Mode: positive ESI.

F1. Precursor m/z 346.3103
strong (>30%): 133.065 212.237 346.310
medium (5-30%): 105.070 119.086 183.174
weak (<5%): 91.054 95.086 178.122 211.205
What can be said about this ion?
Likely formula C23H40NO ([M]+, ion C23H40NO+). Estimated probability 0.78. Elutes at 6.0 min.
Chance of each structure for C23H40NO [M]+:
CCCCCCCCCCCC[N+](C)(C)Cc1ccc(C(C)=O)cc1 (in silico) 0.18
something else 0.82
Peaks:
346.310: precursor
212.237: C14H30N+
211.205: C14H27O+
183.174: C12H23O+
133.065: C9H9O+
119.086: C9H11+
105.070: C8H9+

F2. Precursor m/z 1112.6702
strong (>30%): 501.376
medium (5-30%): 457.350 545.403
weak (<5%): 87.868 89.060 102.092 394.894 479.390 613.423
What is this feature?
Not annotated. Elutes at 6.1 min.

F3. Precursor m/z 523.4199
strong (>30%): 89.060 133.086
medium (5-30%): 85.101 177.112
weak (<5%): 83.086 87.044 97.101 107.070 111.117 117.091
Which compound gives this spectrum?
Ion formula C28H59O8+; adduct and structure open. Class: Organooxygen compounds. Estimated probability 0.99. Elutes at 6.1 min.
Peaks:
87.044: C4H7O2+
85.101: C6H13+

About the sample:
Organism listed for the study: Homo sapiens
Acquired on: Q Exactive
Preparation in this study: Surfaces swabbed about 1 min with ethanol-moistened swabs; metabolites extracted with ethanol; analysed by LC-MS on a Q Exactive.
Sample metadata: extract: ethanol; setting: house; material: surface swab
Dataset: Homechem LCMS data
